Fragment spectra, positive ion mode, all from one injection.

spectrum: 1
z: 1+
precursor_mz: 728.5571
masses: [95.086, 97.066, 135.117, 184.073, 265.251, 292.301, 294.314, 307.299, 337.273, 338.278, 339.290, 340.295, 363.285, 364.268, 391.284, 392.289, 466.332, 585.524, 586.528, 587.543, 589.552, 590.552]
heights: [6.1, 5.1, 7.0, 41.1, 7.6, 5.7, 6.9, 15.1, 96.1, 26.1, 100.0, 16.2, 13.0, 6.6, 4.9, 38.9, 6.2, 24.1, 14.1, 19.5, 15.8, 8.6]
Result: Composition C41H79NO7P+; not identified further. Likely class: Glycerophospholipids. Observed at 620 s.
Peak formulas, by exact mass: m/z 95.086 C7H11+; m/z 135.117 C10H15+; m/z 265.251 C18H33O+; m/z 292.301 C20H38N+; m/z 294.314 C20H40N+; m/z 307.299 C21H39O+; m/z 337.273 C21H37O3+; m/z 339.290 C21H39O3+; m/z 391.284 C24H39O4+; m/z 466.332 C23H49NO6P+; m/z 585.524 C39H69O3+; m/z 587.543 C39H71O3+; m/z 590.552 C38H72NO3+

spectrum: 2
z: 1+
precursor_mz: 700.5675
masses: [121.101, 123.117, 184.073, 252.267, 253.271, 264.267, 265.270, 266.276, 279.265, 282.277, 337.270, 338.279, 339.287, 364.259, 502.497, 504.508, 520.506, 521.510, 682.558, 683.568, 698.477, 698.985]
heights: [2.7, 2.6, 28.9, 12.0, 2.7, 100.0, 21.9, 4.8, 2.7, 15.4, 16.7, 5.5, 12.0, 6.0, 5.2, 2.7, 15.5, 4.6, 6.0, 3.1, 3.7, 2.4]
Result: Lipid: HexCer 18:1;O2/16:0 (C40H77NO8, [M+H]+). Observed at 659 s.
Peak formulas, by exact mass: m/z 252.267 C17H34N+; m/z 502.497 C34H64NO+; m/z 520.506 C34H66NO2+; m/z 682.558 C40H76NO7+

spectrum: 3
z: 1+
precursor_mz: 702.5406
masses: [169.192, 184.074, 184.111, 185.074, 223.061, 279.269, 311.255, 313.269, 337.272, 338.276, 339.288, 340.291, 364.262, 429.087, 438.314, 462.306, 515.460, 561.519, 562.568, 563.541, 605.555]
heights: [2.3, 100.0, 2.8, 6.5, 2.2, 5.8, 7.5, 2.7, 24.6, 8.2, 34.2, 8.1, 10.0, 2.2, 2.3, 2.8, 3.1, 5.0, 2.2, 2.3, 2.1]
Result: Composition C39H77NO7P+; not identified further. Likely class: Glycerophospholipids. Observed at 623 s.
Peak formulas, by exact mass: m/z 279.269 C19H35O+; m/z 337.272 C21H37O3+; m/z 339.288 C21H39O3+

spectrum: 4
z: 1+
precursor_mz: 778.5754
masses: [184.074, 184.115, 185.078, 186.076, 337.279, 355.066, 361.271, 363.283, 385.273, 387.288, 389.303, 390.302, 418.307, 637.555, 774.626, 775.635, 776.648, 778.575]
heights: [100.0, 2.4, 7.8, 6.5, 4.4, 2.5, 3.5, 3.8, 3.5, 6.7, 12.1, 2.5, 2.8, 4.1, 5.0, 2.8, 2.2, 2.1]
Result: Composition C45H81NO7P+; not identified further. Likely class: Glycerophospholipids. Observed at 634 s.
Peak formulas, by exact mass: m/z 387.288 C25H39O3+; m/z 389.303 C25H41O3+; m/z 637.555 C43H73O3+; m/z 778.575 C45H81NO7P+ (precursor)

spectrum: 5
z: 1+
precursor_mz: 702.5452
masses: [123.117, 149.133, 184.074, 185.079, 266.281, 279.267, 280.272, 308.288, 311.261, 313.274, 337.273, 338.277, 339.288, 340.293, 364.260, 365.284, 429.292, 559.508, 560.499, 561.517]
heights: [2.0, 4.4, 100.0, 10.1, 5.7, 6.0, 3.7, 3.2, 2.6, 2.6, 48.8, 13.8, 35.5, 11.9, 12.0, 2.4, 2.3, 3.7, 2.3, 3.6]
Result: Composition C39H77NO7P+; not identified further. Observed at 638 s.
Peak formulas, by exact mass: m/z 149.133 C11H17+; m/z 279.267 C19H35O+; m/z 337.273 C21H37O3+; m/z 339.288 C21H39O3+; m/z 364.260 C18H39NO4P+

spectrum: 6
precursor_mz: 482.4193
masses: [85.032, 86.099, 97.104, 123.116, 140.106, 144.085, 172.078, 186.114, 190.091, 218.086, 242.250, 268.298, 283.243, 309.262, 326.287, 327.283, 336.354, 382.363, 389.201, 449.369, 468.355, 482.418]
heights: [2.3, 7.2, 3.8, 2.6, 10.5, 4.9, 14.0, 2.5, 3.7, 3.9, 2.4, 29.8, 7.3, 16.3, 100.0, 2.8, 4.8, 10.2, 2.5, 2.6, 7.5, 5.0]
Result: No confident match or formula. Observed at 616 s.

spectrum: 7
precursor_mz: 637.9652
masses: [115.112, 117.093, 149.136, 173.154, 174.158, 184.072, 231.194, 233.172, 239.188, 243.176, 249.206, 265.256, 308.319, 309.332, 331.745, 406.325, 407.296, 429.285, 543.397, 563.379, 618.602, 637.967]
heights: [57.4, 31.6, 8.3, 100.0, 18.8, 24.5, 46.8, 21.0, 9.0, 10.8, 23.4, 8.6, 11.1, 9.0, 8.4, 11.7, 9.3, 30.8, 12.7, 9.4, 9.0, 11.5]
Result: Unassigned. Observed at 627 s.

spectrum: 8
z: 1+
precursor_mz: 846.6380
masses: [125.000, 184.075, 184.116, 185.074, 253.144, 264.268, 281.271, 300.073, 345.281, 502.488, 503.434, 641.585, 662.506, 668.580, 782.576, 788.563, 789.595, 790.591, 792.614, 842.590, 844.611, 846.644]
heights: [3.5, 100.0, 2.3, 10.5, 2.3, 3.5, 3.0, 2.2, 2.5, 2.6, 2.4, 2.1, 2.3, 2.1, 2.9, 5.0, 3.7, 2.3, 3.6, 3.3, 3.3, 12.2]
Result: ether phosphatidylcholine; PC O-42:7; C50H88NO7P; [M+H]+. Observed at 634 s.
Peak formulas, by exact mass: m/z 788.563 C46H79NO7P+; m/z 846.644 C50H89NO7P+ (precursor)

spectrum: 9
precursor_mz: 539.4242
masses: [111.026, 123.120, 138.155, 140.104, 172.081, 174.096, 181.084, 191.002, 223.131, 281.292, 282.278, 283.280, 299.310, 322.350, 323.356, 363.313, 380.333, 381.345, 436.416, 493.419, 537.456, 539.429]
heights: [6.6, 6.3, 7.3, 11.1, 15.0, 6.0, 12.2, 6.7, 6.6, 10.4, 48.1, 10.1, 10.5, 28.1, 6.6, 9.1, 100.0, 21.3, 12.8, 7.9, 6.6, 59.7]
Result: No annotation. Observed at 657 s.

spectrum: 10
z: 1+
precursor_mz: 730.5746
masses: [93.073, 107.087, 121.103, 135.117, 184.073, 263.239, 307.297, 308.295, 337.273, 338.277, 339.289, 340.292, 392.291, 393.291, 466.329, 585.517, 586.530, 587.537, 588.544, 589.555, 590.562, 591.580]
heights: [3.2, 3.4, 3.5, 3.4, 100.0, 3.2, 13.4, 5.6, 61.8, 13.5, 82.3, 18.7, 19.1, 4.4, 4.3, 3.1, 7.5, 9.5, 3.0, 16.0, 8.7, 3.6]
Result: Composition C41H81NO7P+; not identified further. Observed at 615 s.
Peak formulas, by exact mass: m/z 308.295 C20H38NO+; m/z 337.273 C21H37O3+; m/z 339.289 C21H39O3+; m/z 392.291 C20H43NO4P+; m/z 466.329 C23H49NO6P+; m/z 586.530 C35H73NO3P+; m/z 587.537 C39H71O3+; m/z 589.555 C39H73O3+; m/z 590.562 C35H77NO3P+

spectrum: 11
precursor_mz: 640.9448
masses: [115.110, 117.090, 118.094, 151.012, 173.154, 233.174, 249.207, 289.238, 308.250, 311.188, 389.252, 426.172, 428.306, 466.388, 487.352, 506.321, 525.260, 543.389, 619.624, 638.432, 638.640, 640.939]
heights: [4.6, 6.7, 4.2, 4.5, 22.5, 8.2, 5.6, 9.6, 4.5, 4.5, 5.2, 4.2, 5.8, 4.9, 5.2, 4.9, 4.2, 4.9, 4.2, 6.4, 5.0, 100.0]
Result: No annotation. Observed at 627 s.

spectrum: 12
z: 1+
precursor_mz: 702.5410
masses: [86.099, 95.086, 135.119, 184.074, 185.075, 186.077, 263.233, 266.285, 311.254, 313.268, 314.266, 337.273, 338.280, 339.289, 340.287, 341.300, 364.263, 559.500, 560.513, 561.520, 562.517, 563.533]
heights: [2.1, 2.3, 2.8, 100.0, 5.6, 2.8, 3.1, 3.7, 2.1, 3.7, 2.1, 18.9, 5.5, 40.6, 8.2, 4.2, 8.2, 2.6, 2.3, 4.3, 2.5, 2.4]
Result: Composition C39H77NO7P+; not identified further. Likely class: Glycerophospholipids. Observed at 621 s.
Peak formulas, by exact mass: m/z 337.273 C21H37O3+; m/z 339.289 C21H39O3+; m/z 340.287 C20H38NO3+

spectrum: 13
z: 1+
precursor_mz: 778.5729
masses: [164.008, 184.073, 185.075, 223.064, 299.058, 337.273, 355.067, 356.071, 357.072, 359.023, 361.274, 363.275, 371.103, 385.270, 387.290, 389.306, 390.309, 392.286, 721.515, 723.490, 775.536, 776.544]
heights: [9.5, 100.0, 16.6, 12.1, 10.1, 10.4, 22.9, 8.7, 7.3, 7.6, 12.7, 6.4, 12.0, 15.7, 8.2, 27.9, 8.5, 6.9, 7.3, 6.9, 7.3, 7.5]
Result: Tentative composition C45H81NO7P+. Observed at 641 s.
Peak formulas, by exact mass: m/z 223.064 C14H9NO2+•; m/z 337.273 C21H37O3+; m/z 361.274 C23H37O3+; m/z 385.270 C18H42O6P+; m/z 387.290 C25H39O3+; m/z 389.306 C25H41O3+; m/z 721.515 C42H74O7P+

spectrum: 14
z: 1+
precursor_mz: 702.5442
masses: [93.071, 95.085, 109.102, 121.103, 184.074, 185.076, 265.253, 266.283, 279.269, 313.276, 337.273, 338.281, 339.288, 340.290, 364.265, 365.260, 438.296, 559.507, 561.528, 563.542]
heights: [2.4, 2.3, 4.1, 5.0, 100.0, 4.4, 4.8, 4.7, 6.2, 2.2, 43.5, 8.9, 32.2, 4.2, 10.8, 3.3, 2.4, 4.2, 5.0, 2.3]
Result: Composition C39H77NO7P+; not identified further. Likely class: Glycerophospholipids. Observed at 639 s.
Peak formulas, by exact mass: m/z 109.102 C8H13+; m/z 265.253 C18H33O+; m/z 266.283 C18H36N+; m/z 279.269 C19H35O+; m/z 337.273 C21H37O3+; m/z 338.281 C17H41NO3P+; m/z 339.288 C21H39O3+; m/z 364.265 C25H34NO+; m/z 559.507 C37H67O3+; m/z 561.528 C37H69O3+

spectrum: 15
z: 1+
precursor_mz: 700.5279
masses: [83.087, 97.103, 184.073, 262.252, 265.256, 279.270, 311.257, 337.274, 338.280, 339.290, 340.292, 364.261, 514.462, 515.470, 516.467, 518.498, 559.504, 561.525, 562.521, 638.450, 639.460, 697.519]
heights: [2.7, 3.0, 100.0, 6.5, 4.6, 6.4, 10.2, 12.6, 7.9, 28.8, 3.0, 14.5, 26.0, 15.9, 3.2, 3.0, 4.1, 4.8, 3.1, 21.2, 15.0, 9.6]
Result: Tentative composition C39H75NO7P+. Likely class: Glycerophospholipids. Observed at 615 s.
Peak formulas, by exact mass: m/z 262.252 C18H32N+; m/z 279.270 C19H35O+; m/z 311.257 C19H35O3+; m/z 337.274 C21H37O3+; m/z 338.280 C17H41NO3P+; m/z 339.290 C21H39O3+; m/z 514.462 C34H60NO2+; m/z 561.525 C37H69O3+; m/z 639.460 C36H66NO6P+•

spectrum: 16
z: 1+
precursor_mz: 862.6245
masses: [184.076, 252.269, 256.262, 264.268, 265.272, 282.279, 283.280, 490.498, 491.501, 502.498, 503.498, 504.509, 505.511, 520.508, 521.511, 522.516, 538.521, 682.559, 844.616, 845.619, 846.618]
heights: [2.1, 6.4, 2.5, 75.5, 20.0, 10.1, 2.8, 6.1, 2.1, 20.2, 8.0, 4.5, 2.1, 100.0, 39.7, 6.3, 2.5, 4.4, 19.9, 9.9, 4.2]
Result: Hex2Cer 18:1;O2/16:0, C46H87NO13, [M+H]+ (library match). Observed at 634 s.
Peak formulas, by exact mass: m/z 252.269 C17H34N+; m/z 256.262 C16H34NO+; m/z 264.268 C18H34N+; m/z 282.279 C18H36NO+; m/z 490.498 C33H64NO+; m/z 502.498 C34H64NO+; m/z 520.508 C34H66NO2+; m/z 538.521 C34H68NO3+; m/z 682.559 C40H76NO7+; m/z 844.616 C46H86NO12+

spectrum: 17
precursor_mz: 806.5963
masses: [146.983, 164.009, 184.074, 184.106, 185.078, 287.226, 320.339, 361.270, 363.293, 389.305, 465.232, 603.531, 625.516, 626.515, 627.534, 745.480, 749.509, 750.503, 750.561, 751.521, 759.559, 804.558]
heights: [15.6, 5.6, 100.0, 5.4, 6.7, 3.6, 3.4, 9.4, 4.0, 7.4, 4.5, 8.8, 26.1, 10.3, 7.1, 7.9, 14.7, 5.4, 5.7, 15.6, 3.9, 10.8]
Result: No annotation. Observed at 649 s.

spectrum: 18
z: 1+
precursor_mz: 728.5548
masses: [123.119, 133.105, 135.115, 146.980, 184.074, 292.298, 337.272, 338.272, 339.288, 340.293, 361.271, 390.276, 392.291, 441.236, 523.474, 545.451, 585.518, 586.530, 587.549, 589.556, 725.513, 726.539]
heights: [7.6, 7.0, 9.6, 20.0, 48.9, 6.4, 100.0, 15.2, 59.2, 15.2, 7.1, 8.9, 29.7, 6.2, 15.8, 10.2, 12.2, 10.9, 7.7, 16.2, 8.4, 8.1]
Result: Composition C41H79NO7P+; not identified further. Observed at 654 s.
Peak formulas, by exact mass: m/z 292.298 C20H38N+; m/z 337.272 C21H37O3+; m/z 338.272 C20H36NO3+; m/z 339.288 C21H39O3+; m/z 390.276 C20H41NO4P+; m/z 392.291 C20H43NO4P+; m/z 523.474 C33H63O4+; m/z 586.530 C35H73NO3P+; m/z 589.556 C39H73O3+

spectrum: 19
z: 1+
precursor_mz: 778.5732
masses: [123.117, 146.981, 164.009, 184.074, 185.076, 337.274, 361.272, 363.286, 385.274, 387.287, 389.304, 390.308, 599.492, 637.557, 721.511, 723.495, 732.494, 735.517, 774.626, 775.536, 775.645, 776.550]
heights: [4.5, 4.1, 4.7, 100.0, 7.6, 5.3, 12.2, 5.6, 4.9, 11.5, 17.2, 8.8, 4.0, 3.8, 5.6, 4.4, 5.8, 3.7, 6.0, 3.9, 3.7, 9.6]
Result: Ion C45H81NO7P+, likely [M+H]+ of C45H80NO7P; structure open. Likely class: Glycerophospholipids. Observed at 619 s.
Peak formulas, by exact mass: m/z 123.117 C9H15+; m/z 337.274 C21H37O3+; m/z 361.272 C23H37O3+; m/z 387.287 C25H39O3+; m/z 389.304 C25H41O3+

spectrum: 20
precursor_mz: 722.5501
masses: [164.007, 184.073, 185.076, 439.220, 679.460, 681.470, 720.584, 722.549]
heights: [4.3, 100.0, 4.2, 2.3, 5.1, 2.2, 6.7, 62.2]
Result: No annotation. Observed at 659 s.

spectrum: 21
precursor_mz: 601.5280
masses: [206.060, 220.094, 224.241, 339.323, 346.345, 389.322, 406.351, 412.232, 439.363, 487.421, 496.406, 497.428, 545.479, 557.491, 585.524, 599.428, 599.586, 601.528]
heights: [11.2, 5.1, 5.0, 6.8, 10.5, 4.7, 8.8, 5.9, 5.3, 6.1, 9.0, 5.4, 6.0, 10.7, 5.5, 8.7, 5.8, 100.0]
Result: Unassigned. Observed at 659 s.

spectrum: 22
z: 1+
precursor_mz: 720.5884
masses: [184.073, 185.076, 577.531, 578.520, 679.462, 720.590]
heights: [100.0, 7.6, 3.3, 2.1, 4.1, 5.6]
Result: [M+H]+ of PC O-32:0, C40H82NO7P (rule-based lipid annotation). Observed at 658 s.

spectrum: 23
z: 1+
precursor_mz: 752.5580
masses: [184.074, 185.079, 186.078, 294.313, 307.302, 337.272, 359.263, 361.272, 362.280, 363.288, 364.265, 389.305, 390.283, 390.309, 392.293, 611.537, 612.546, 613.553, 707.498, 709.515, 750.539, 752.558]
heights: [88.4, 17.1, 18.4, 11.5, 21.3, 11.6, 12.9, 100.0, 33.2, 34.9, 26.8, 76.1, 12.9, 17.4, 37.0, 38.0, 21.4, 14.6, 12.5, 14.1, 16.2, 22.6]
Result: Composition C43H79NO7P+; not identified further. Likely class: Glycerophospholipids. Observed at 619 s.
Peak formulas, by exact mass: m/z 307.302 C21H39O+; m/z 337.272 C21H37O3+; m/z 359.263 C26H33N+•; m/z 361.272 C23H37O3+; m/z 362.280 C19H41NO3P+; m/z 363.288 C23H39O3+; m/z 364.265 C25H34NO+; m/z 389.305 C25H41O3+; m/z 611.537 C41H71O3+; m/z 612.546 C37H75NO3P+; m/z 613.553 C41H73O3+; m/z 707.498 C41H72O7P+; m/z 709.515 C41H74O7P+; m/z 752.558 C43H79NO7P+ (precursor)

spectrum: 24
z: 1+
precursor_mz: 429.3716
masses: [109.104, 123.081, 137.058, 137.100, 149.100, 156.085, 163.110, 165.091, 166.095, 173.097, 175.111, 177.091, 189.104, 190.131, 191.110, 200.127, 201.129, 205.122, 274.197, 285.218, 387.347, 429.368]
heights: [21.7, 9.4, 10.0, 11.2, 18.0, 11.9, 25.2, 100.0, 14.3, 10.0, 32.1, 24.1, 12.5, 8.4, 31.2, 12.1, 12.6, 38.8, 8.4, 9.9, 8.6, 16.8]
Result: Composition C29H49O2+; not identified further. Observed at 650 s.
Peak formulas, by exact mass: m/z 123.081 C8H11O+; m/z 165.091 C10H13O2+; m/z 173.097 C12H13O+; m/z 175.111 C12H15O+; m/z 177.091 C11H13O2+; m/z 201.129 C14H17O+; m/z 205.122 C13H17O2+; m/z 429.368 C29H49O2+ (precursor)

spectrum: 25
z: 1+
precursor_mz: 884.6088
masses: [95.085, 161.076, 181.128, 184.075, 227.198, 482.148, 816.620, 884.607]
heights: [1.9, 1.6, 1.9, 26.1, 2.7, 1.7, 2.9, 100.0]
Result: Lipid: PC 44:9 (C52H86NO8P, [M+H]+). Only the total of carbons and double bonds is known. Observed at 631 s.
Peak formulas, by exact mass: m/z 95.085 C7H11+; m/z 884.607 C52H87NO8P+ (precursor)

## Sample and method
Organism: Homo sapiens
MS platform: maXis
Preparation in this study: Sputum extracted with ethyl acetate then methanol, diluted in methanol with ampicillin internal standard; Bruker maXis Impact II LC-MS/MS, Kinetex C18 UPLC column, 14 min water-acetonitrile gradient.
This injection: material: sputum; extract: ethyl acetate and methanol; method: Bruker maXis Impact II, C18 reversed-phase LC-MS/MS; clinical group: cystic fibrosis
Project: Longitudinal CF Sputum Samples
Repository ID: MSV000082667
